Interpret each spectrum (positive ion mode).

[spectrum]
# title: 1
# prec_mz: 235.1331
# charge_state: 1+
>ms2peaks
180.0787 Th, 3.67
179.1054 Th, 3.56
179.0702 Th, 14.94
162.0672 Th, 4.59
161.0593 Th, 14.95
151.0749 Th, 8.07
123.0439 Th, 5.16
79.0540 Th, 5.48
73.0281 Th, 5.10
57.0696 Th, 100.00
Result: The ion is C14H19O3+.
Peak assignments: 57.0696: C4H9+; 73.0281: C3H5O2+; 79.0540: C6H7+; 123.0439: C7H7O2+; 151.0749: C9H11O2+; 161.0593: C10H9O2+; 179.0702: C10H11O3+

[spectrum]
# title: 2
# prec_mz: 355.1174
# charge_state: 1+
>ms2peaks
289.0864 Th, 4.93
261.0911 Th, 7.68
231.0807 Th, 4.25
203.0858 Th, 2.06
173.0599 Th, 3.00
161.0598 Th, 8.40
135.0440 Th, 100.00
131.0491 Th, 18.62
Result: The ion is C20H19O6+. Likely class: Furanoid lignans.
Peak assignments: 131.0491: C9H7O+; 135.0440: C8H7O2+; 161.0598: C10H9O2+; 231.0807: C17H11O+; 261.0911: C18H13O2+

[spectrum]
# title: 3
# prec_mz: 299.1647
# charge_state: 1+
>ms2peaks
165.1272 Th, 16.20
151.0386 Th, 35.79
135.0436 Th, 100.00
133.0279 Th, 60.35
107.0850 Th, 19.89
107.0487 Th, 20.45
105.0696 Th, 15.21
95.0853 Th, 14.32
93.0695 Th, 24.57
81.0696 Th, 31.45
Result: The ion is C19H23O3+.
Peak assignments: 81.0696: C6H9+; 93.0695: C7H9+; 95.0853: C7H11+; 105.0696: C8H9+; 107.0487: C7H7O+; 107.0850: C8H11+; 133.0279: C8H5O2+; 135.0436: C8H7O2+; 151.0386: C8H7O3+; 165.1272: C11H17O+

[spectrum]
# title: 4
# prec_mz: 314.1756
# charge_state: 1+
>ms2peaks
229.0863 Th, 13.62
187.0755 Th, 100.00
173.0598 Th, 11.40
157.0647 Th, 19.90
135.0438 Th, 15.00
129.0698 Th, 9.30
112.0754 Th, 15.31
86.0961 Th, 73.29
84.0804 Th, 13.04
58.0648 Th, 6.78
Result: The ion is C19H24NO3+. Likely class: Benzodioxoles.
Peak assignments: 58.0648: C3H8N+; 84.0804: C5H10N+; 86.0961: C5H12N+; 112.0754: C6H10NO+; 129.0698: C10H9+; 135.0438: C8H7O2+; 157.0647: C11H9O+; 173.0598: C11H9O2+; 187.0755: C12H11O2+; 229.0863: C14H13O3+

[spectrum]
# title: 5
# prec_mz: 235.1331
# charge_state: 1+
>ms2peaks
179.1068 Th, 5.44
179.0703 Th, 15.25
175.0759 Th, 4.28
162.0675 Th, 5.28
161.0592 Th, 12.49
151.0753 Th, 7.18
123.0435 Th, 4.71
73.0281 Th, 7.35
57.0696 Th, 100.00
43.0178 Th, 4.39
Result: The ion is C14H19O3+.
Peak assignments: 43.0178: C2H3O+; 57.0696: C4H9+; 73.0281: C3H5O2+; 123.0435: C7H7O2+; 151.0753: C9H11O2+; 161.0592: C10H9O2+; 175.0759: C11H11O2+; 179.0703: C10H11O3+; 179.1068: C11H15O2+

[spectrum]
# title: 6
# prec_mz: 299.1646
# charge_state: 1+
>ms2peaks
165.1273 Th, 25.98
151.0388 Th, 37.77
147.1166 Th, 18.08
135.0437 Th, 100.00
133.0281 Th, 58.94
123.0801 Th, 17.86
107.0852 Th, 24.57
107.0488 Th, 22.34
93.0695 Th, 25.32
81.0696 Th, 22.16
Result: The ion is C19H23O3+.
Peak assignments: 81.0696: C6H9+; 93.0695: C7H9+; 107.0488: C7H7O+; 107.0852: C8H11+; 123.0801: C8H11O+; 133.0281: C8H5O2+; 135.0437: C8H7O2+; 147.1166: C11H15+; 151.0388: C8H7O3+; 165.1273: C11H17O+

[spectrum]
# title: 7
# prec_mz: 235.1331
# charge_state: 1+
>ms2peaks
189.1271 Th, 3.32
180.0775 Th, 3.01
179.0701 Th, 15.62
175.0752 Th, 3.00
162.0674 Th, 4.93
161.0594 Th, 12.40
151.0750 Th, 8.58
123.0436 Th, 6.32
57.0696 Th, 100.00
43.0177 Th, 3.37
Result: The ion is C14H19O3+.
Peak assignments: 57.0696: C4H9+; 123.0436: C7H7O2+; 151.0750: C9H11O2+; 161.0594: C10H9O2+; 179.0701: C10H11O3+

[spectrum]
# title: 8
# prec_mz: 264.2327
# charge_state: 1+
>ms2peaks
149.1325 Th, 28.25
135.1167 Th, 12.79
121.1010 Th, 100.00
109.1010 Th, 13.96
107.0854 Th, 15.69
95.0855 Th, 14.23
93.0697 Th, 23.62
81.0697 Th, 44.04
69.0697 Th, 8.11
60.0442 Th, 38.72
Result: The ion is C17H30NO+.
Peak assignments: 60.0442: C2H6NO+; 69.0697: C5H9+; 81.0697: C6H9+; 93.0697: C7H9+; 95.0855: C7H11+; 107.0854: C8H11+; 109.1010: C8H13+; 121.1010: C9H13+; 135.1167: C10H15+; 149.1325: C11H17+
Chance of each structure for C17H29NO [M+H]+: 0.16 CC(=O)NC1(C)CCC(C(C)=CC=CC(C)C)CC1; 0.06 CC(=O)NC(C)(CCC=C(C)C)C1CC=C(C)CC1 (in silico); 0.04 CC(=O)NC12CCCC(C)(CCC3C1CC3(C)C)C2; 0.74 something else

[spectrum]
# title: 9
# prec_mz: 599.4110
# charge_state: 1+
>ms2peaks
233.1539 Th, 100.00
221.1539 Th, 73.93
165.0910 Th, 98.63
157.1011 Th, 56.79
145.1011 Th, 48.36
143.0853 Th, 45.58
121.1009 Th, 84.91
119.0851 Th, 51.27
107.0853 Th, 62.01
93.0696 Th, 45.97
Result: The ion is C40H55O4+.
Peak assignments: 93.0696: C7H9+; 107.0853: C8H11+; 119.0851: C9H11+; 121.1009: C9H13+; 143.0853: C11H11+; 145.1011: C11H13+; 157.1011: C12H13+; 165.0910: C10H13O2+; 221.1539: C14H21O2+; 233.1539: C15H21O2+

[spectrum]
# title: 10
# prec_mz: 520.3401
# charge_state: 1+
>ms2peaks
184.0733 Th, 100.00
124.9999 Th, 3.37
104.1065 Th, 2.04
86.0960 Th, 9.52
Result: lysophosphatidylcholine; LPC 18:2; C26H50NO7P; [M+H]+.
Peak assignments: 86.0960: C5H12N+; 184.0733: C5H15NO4P+

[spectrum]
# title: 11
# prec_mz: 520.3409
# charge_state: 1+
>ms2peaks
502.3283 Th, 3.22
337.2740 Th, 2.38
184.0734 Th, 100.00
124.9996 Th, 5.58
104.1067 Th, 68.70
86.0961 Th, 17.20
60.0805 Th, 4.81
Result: Fragments are those of a lysophosphatidylcholine. Mass fits LPC 18:2, C26H50NO7P, as [M+H]+. The chain is known only by its carbons and double bonds.
Peak assignments: 60.0805: C3H10N+; 86.0961: C5H12N+; 104.1067: C5H14NO+; 124.9996: C2H6O4P+; 184.0734: C5H15NO4P+

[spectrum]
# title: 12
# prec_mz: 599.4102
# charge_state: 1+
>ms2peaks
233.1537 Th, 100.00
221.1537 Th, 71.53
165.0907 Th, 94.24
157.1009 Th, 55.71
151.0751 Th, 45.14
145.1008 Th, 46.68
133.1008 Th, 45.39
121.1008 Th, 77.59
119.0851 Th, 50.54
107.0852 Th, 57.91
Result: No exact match. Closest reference: Antheraxanthin, CC(C=CC=C(C)C=CC1=C(C)CC(O)CC1(C)C)=CC=CC=C(C)C=CC=C(C)C=CC12OC1(C)CC(O)CC2(C)C ([M+H]+ 585.4302), shifted by +13.9793 (+O -H2). 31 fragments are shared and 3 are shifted. Ion C40H55O4+, neutral C40H54O4. Treat the relationship as a lead only.
Peak assignments: 107.0852: C8H11+; 119.0851: C9H11+; 121.1008: C9H13+; 133.1008: C10H13+; 145.1008: C11H13+; 157.1009: C12H13+; 165.0907: C10H13O2+; 221.1537: C14H21O2+

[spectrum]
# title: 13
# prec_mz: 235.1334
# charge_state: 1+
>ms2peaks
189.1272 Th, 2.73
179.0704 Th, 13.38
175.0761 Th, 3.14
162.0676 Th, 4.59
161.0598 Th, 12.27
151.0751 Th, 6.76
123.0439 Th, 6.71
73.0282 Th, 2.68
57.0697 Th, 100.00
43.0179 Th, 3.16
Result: The ion is C14H19O3+.
Peak assignments: 57.0697: C4H9+; 123.0439: C7H7O2+; 151.0751: C9H11O2+; 161.0598: C10H9O2+; 179.0704: C10H11O3+

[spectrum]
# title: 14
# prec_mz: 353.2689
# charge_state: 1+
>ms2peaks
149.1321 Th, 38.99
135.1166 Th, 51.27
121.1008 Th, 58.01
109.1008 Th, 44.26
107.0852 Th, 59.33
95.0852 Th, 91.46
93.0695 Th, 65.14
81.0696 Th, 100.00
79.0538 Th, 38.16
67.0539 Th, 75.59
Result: The ion is C21H37O4+.
Peak assignments: 67.0539: C5H7+; 79.0538: C6H7+; 81.0696: C6H9+; 93.0695: C7H9+; 95.0852: C7H11+; 107.0852: C8H11+; 109.1008: C8H13+; 121.1008: C9H13+; 135.1166: C10H15+; 149.1321: C11H17+

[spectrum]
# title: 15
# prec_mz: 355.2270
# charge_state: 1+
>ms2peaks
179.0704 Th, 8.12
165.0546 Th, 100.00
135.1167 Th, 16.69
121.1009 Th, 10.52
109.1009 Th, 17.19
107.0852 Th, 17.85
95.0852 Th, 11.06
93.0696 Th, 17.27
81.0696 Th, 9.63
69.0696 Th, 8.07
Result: The ion is C23H31O3+.
Peak assignments: 69.0696: C5H9+; 81.0696: C6H9+; 93.0696: C7H9+; 95.0852: C7H11+; 107.0852: C8H11+; 109.1009: C8H13+; 121.1009: C9H13+; 135.1167: C10H15+; 165.0546: C9H9O3+; 179.0704: C10H11O3+

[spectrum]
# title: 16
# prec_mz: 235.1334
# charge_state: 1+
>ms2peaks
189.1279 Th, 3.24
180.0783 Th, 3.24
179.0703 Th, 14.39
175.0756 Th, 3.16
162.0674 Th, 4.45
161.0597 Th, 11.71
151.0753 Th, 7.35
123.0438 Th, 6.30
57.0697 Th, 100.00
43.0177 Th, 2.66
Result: The ion is C14H19O3+.
Peak assignments: 57.0697: C4H9+; 123.0438: C7H7O2+; 151.0753: C9H11O2+; 161.0597: C10H9O2+; 179.0703: C10H11O3+

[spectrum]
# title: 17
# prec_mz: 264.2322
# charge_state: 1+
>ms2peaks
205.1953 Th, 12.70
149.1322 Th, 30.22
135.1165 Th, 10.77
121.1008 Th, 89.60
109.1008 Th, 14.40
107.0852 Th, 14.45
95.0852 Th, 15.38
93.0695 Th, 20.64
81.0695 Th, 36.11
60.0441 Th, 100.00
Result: The ion is C17H30NO+.
Peak assignments: 60.0441: C2H6NO+; 81.0695: C6H9+; 93.0695: C7H9+; 95.0852: C7H11+; 107.0852: C8H11+; 109.1008: C8H13+; 121.1008: C9H13+; 135.1165: C10H15+; 149.1322: C11H17+; 205.1953: C15H25+
Chance of each structure for C17H29NO [M+H]+: 0.16 CC(=O)NC1(C)CCC(C(C)=CC=CC(C)C)CC1; 0.06 CC(=O)NC(C)(CCC=C(C)C)C1CC=C(C)CC1 (in silico); 0.04 CC(=O)NC12CCCC(C)(CCC3C1CC3(C)C)C2; 0.74 something else

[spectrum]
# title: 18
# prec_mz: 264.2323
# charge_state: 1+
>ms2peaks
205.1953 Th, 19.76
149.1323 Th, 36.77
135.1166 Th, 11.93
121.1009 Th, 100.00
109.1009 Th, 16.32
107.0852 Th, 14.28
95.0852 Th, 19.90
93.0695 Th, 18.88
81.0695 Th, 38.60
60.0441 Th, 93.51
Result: The ion is C17H30NO+. Likely class: Prenol lipids.
Peak assignments: 60.0441: C2H6NO+; 81.0695: C6H9+; 93.0695: C7H9+; 95.0852: C7H11+; 107.0852: C8H11+; 109.1009: C8H13+; 121.1009: C9H13+; 135.1166: C10H15+; 149.1323: C11H17+; 205.1953: C15H25+

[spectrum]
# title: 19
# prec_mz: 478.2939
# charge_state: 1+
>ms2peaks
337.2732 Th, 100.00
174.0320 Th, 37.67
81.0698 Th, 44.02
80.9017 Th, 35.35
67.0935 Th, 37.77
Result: Fragments are those of a lysophosphatidylethanolamine. Mass fits LPE 18:2, C23H44NO7P, as [M+H]+.
Peak assignments: 81.0698: C6H9+; 174.0320: C6H9NO3P+; 337.2732: C21H37O3+

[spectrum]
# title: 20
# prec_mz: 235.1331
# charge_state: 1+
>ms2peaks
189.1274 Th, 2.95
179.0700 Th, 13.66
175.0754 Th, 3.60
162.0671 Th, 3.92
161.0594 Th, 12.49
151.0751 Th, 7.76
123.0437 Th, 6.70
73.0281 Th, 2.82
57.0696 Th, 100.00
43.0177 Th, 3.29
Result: The ion is C14H19O3+.
Peak assignments: 57.0696: C4H9+; 123.0437: C7H7O2+; 151.0751: C9H11O2+; 161.0594: C10H9O2+; 179.0700: C10H11O3+

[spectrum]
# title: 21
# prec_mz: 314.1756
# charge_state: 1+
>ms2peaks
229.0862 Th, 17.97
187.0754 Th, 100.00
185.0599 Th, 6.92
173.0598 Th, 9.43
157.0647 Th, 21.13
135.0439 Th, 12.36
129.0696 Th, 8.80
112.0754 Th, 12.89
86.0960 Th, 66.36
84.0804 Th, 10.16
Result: The ion is C19H24NO3+.
Peak assignments: 84.0804: C5H10N+; 86.0960: C5H12N+; 112.0754: C6H10NO+; 129.0696: C10H9+; 135.0439: C8H7O2+; 157.0647: C11H9O+; 173.0598: C11H9O2+; 185.0599: C12H9O2+; 187.0754: C12H11O2+; 229.0862: C14H13O3+

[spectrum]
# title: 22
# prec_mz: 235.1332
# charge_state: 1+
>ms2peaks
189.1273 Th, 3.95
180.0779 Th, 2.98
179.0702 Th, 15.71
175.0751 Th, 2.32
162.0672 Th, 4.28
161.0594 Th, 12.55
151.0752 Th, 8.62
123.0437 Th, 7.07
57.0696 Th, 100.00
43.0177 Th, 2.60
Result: The ion is C14H19O3+.
Peak assignments: 57.0696: C4H9+; 123.0437: C7H7O2+; 151.0752: C9H11O2+; 161.0594: C10H9O2+; 179.0702: C10H11O3+

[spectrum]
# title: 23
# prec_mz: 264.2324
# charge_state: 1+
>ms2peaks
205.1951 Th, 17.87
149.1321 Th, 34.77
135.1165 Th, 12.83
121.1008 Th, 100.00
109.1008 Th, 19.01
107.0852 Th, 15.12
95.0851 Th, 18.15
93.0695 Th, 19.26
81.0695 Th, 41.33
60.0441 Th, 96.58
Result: The ion is C17H30NO+.
Peak assignments: 60.0441: C2H6NO+; 81.0695: C6H9+; 93.0695: C7H9+; 95.0851: C7H11+; 107.0852: C8H11+; 109.1008: C8H13+; 121.1008: C9H13+; 135.1165: C10H15+; 149.1321: C11H17+; 205.1951: C15H25+
Chance of each structure for C17H29NO [M+H]+: 0.16 CC(=O)NC1(C)CCC(C(C)=CC=CC(C)C)CC1; 0.06 CC(=O)NC(C)(CCC=C(C)C)C1CC=C(C)CC1 (in silico); 0.04 CC(=O)NC12CCCC(C)(CCC3C1CC3(C)C)C2; 0.74 something else

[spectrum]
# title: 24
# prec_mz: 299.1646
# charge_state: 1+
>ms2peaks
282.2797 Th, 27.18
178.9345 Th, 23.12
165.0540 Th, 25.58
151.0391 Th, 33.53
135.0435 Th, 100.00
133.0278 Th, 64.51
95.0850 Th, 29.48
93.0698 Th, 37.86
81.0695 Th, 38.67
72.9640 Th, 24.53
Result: The ion is C19H23O3+.
Peak assignments: 81.0695: C6H9+; 93.0698: C7H9+; 95.0850: C7H11+; 133.0278: C8H5O2+; 135.0435: C8H7O2+; 151.0391: C8H7O3+; 165.0540: C9H9O3+

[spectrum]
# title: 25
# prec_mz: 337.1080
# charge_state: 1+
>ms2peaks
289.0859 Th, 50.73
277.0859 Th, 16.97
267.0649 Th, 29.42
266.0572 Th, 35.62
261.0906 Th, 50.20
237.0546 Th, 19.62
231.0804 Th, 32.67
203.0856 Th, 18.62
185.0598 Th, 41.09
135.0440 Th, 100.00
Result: The ion is C20H17O5+.
Peak assignments: 135.0440: C8H7O2+; 185.0598: C12H9O2+; 203.0856: C16H11+; 231.0804: C17H11O+; 237.0546: C15H9O3+; 261.0906: C18H13O2+; 266.0572: C16H10O4+•; 267.0649: C16H11O4+; 277.0859: C18H13O3+; 289.0859: C19H13O3+

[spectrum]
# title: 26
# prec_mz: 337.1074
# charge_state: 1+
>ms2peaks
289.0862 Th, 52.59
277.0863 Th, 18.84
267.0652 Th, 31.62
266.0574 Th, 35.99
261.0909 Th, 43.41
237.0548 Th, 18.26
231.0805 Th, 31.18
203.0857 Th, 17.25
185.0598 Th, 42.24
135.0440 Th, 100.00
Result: The ion is C20H17O5+.
Peak assignments: 135.0440: C8H7O2+; 185.0598: C12H9O2+; 203.0857: C16H11+; 231.0805: C17H11O+; 237.0548: C15H9O3+; 261.0909: C18H13O2+; 266.0574: C16H10O4+•; 267.0652: C16H11O4+; 277.0863: C18H13O3+; 289.0862: C19H13O3+

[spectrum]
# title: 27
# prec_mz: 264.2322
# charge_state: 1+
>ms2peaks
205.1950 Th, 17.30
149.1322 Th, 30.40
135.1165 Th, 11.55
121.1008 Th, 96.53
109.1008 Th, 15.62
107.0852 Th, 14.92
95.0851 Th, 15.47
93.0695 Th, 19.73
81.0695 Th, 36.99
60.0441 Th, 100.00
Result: The ion is C17H30NO+.
Peak assignments: 60.0441: C2H6NO+; 81.0695: C6H9+; 93.0695: C7H9+; 95.0851: C7H11+; 107.0852: C8H11+; 109.1008: C8H13+; 121.1008: C9H13+; 135.1165: C10H15+; 149.1322: C11H17+; 205.1950: C15H25+
Chance of each structure for C17H29NO [M+H]+: 0.16 CC(=O)NC1(C)CCC(C(C)=CC=CC(C)C)CC1; 0.06 CC(=O)NC(C)(CCC=C(C)C)C1CC=C(C)CC1 (in silico); 0.04 CC(=O)NC12CCCC(C)(CCC3C1CC3(C)C)C2; 0.74 something else

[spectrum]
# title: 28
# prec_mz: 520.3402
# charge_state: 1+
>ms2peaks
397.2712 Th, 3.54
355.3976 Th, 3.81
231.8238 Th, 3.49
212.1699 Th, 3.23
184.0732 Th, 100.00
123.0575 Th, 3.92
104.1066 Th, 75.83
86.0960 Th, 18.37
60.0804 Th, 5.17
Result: lysophosphatidylcholine; LPC 18:2; C26H50NO7P; [M+H]+. Double-bond position and branching are not determined.
Peak assignments: 60.0804: C3H10N+; 86.0960: C5H12N+; 104.1066: C5H14NO+; 184.0732: C5H15NO4P+

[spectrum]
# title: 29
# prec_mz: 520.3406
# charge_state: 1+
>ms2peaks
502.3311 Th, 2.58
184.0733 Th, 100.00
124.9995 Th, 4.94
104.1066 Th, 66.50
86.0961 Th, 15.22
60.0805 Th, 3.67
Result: Lipid: LPC 18:2 (C26H50NO7P, [M+H]+).
Peak assignments: 86.0961: C5H12N+; 104.1066: C5H14NO+; 124.9995: C2H6O4P+; 184.0733: C5H15NO4P+

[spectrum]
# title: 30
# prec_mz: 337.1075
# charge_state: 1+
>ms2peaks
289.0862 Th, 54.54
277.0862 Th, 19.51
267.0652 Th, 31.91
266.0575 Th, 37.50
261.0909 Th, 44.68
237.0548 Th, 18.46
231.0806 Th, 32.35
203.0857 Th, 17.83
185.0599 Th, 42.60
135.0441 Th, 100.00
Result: The ion is C20H17O5+.
Peak assignments: 135.0441: C8H7O2+; 185.0599: C12H9O2+; 203.0857: C16H11+; 231.0806: C17H11O+; 237.0548: C15H9O3+; 261.0909: C18H13O2+; 266.0575: C16H10O4+•; 267.0652: C16H11O4+; 277.0862: C18H13O3+; 289.0862: C19H13O3+

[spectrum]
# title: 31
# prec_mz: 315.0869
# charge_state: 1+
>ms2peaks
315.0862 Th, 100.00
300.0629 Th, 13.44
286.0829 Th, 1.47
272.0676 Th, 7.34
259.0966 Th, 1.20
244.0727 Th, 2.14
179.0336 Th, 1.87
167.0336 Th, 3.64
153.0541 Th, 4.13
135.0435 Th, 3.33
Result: Tentative: Kaempferol-7,4'-dimethyl ether (C17H14O6, [M+H]+), COc1ccc(-c2oc3cc(OC)cc(O)c3c(=O)c2O)cc1, or a close isomer. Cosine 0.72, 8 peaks.
Peak assignments: 135.0435: C8H7O2+; 167.0336: C8H7O4+; 244.0727: C14H12O4+•; 272.0676: C15H12O5+•; 300.0629: C16H12O6+•; 315.0862: C17H15O6+ precursor

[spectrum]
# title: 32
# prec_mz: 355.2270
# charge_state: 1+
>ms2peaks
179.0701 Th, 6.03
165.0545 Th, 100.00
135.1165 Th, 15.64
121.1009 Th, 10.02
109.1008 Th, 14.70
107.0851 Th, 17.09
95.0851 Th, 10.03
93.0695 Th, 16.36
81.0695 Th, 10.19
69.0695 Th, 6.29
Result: The ion is C23H31O3+.
Peak assignments: 69.0695: C5H9+; 81.0695: C6H9+; 93.0695: C7H9+; 95.0851: C7H11+; 107.0851: C8H11+; 109.1008: C8H13+; 121.1009: C9H13+; 135.1165: C10H15+; 165.0545: C9H9O3+; 179.0701: C10H11O3+

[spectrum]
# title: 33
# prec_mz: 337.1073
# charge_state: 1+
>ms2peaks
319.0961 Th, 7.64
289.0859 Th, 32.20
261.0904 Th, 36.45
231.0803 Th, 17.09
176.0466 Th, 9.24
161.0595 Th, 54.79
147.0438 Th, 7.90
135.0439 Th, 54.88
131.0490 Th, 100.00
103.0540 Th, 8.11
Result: The ion is C20H17O5+.
Peak assignments: 103.0540: C8H7+; 131.0490: C9H7O+; 135.0439: C8H7O2+; 147.0438: C9H7O2+; 161.0595: C10H9O2+; 231.0803: C17H11O+; 261.0904: C18H13O2+; 289.0859: C19H13O3+; 319.0961: C20H15O4+

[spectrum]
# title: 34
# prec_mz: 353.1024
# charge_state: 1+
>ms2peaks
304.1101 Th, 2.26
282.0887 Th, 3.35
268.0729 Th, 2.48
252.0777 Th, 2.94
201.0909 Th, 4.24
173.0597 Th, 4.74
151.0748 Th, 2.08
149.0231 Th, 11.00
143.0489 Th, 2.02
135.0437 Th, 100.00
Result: The ion is C20H17O6+.
Peak assignments: 135.0437: C8H7O2+; 149.0231: C8H5O3+; 173.0597: C11H9O2+; 201.0909: C13H13O2+
Chance of each structure for C20H18O7 [M+H-H2O]+: 0.13 Sesaminone, O=C(c1ccc2c(c1)OCO2)C1COC(c2ccc3c(c2)OCO3)C1CO; 0.09 paulownin, OC12COC(c3ccc4c(c3)OCO4)C1COC2c1ccc2c(c1)OCO2; 0.08 4-Hydroxysesamin, OC1OC(c2ccc3c(c2)OCO3)C2COC(c3ccc4c(c3)OCO4)C12; 0.04 OC1(c2ccc3c(c2)OCO3)OCC2C(c3ccc4c(c3)OCO4)OCC21 (in silico); 0.66 something else

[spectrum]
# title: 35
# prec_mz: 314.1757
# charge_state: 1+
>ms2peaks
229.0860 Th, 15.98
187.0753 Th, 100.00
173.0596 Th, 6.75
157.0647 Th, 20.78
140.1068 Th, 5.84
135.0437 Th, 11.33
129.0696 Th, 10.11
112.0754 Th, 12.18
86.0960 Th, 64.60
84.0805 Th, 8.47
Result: The ion is C19H24NO3+.
Peak assignments: 84.0805: C5H10N+; 86.0960: C5H12N+; 112.0754: C6H10NO+; 129.0696: C10H9+; 135.0437: C8H7O2+; 140.1068: C8H14NO+; 157.0647: C11H9O+; 173.0596: C11H9O2+; 187.0753: C12H11O2+; 229.0860: C14H13O3+

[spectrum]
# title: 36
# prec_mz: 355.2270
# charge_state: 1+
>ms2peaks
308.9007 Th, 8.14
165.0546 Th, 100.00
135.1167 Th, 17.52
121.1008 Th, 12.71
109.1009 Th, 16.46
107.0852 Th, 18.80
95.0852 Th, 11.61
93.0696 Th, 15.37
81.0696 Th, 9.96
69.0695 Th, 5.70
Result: The ion is C23H31O3+.
Peak assignments: 69.0695: C5H9+; 81.0696: C6H9+; 93.0696: C7H9+; 95.0852: C7H11+; 107.0852: C8H11+; 109.1009: C8H13+; 121.1008: C9H13+; 135.1167: C10H15+; 165.0546: C9H9O3+

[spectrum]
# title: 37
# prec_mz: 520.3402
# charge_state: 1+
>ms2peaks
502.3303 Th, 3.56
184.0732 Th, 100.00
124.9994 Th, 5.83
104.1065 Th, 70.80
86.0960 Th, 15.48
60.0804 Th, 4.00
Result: Fragments are those of a lysophosphatidylcholine. Mass fits LPC 18:2, C26H50NO7P, as [M+H]+.
Peak assignments: 86.0960: C5H12N+; 104.1065: C5H14NO+; 124.9994: C2H6O4P+; 184.0732: C5H15NO4P+

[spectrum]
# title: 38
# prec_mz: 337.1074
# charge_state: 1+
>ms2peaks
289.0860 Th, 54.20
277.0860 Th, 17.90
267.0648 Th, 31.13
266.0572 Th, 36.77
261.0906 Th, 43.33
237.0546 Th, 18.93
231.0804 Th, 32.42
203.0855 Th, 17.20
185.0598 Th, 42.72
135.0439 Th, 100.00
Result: The ion is C20H17O5+.
Peak assignments: 135.0439: C8H7O2+; 185.0598: C12H9O2+; 203.0855: C16H11+; 231.0804: C17H11O+; 237.0546: C15H9O3+; 261.0906: C18H13O2+; 266.0572: C16H10O4+•; 267.0648: C16H11O4+; 277.0860: C18H13O3+; 289.0860: C19H13O3+
